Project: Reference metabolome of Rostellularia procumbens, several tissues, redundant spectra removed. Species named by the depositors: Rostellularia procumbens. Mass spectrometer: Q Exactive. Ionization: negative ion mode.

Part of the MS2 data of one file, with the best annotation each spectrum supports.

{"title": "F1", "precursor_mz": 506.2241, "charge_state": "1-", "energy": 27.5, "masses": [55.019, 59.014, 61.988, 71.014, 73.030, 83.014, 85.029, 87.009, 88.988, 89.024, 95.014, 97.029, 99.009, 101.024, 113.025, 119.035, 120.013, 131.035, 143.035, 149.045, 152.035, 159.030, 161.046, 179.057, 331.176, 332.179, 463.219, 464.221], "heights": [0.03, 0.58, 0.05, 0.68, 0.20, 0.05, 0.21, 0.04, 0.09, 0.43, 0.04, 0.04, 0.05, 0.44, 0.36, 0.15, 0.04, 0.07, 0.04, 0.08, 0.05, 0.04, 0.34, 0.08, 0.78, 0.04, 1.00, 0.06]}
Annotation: Tentative composition C22H36NO12-. Confidence 0.53.
Peak formulas, by exact mass: m/z 59.014 C2H3O2-; m/z 71.014 C3H3O2-; m/z 73.030 C3H5O2-; m/z 83.014 C4H3O2-; m/z 85.029 C4H5O2-; m/z 88.988 C2HO4-; m/z 89.024 C3H5O3-; m/z 95.014 C5H3O2-; m/z 99.009 C4H3O3-; m/z 101.024 C4H5O3-; m/z 113.025 C5H5O3-; m/z 119.035 C4H7O4-; m/z 131.035 C5H7O4-; m/z 143.035 C6H7O4-; m/z 149.045 C5H9O5-; m/z 152.035 C7H6NO3-; m/z 159.030 C6H7O5-; m/z 161.046 C6H9O5-; m/z 179.057 C6H11O6-; m/z 331.176 C16H27O7-; m/z 463.219 C21H35O11- (HNCO lost)

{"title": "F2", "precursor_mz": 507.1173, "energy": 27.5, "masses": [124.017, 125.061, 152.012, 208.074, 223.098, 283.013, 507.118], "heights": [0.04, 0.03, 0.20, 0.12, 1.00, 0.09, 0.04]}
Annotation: No confident match or formula.

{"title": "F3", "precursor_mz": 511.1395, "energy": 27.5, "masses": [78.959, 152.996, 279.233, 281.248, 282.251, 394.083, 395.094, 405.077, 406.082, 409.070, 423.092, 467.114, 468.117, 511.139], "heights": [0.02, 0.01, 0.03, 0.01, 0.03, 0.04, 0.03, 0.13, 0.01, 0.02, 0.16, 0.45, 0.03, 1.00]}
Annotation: No confident match or formula.

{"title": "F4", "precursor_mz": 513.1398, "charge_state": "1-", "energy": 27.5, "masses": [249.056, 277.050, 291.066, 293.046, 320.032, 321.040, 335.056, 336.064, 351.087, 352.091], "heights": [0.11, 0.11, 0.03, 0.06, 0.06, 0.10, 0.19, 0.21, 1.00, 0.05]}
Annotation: Likely formula C26H26O11 ([M-H]-, ion C26H25O11-). Class: Lignan glycosides. Confidence 0.99.
Peak formulas, by exact mass: m/z 249.056 C16H9O3-; m/z 277.050 C17H9O4-; m/z 293.046 C17H9O5-; m/z 335.056 C19H11O6-; m/z 336.064 C19H12O6-•; m/z 351.087 C20H15O6-

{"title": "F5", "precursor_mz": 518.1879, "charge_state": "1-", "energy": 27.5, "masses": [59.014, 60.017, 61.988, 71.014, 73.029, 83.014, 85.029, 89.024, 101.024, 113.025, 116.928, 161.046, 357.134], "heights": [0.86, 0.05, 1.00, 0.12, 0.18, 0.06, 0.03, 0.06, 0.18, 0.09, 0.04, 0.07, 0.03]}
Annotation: Tentative composition C22H32NO13-. Confidence 0.83.
Peak formulas, by exact mass: m/z 59.014 C2H3O2-; m/z 71.014 C3H3O2-; m/z 73.029 C3H5O2-; m/z 83.014 C4H3O2-; m/z 89.024 C3H5O3-; m/z 101.024 C4H5O3-; m/z 113.025 C5H5O3-; m/z 161.046 C6H9O5-

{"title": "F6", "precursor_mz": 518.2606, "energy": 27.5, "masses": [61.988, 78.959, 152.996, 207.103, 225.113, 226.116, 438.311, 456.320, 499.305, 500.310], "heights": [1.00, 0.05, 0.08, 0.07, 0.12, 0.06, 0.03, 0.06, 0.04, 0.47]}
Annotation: Unassigned.

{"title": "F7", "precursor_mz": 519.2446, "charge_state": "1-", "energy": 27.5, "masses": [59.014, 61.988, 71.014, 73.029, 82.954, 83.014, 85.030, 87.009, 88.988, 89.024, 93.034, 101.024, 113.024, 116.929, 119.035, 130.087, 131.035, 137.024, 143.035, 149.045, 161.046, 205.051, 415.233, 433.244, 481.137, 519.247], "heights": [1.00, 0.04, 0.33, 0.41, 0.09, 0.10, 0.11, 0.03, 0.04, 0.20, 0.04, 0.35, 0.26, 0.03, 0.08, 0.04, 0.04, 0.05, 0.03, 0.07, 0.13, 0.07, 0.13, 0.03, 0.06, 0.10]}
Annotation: Ion formula C24H39O12-; adduct and structure open. Confidence 1.00.
Peak formulas, by exact mass: m/z 59.014 C2H3O2-; m/z 71.014 C3H3O2-; m/z 73.029 C3H5O2-; m/z 83.014 C4H3O2-; m/z 85.030 C4H5O2-; m/z 89.024 C3H5O3-; m/z 93.034 C6H5O-; m/z 101.024 C4H5O3-; m/z 113.024 C5H5O3-; m/z 119.035 C4H7O4-; m/z 137.024 C7H5O3-; m/z 149.045 C5H9O5-; m/z 161.046 C6H9O5-; m/z 205.051 C11H9O4-; m/z 415.233 C21H35O8-; m/z 519.247 C24H39O12- (precursor)

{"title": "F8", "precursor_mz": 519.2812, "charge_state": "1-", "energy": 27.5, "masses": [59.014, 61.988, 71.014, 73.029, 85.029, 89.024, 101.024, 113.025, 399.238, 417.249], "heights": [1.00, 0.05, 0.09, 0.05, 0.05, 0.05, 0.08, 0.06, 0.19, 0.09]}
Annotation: Tentative composition C25H43O11-. Confidence 0.84.
Peak formulas, by exact mass: m/z 59.014 C2H3O2-; m/z 71.014 C3H3O2-; m/z 73.029 C3H5O2-; m/z 85.029 C4H5O2-; m/z 89.024 C3H5O3-; m/z 101.024 C4H5O3-; m/z 113.025 C5H5O3-; m/z 399.238 C21H35O7-; m/z 417.249 C21H37O8-
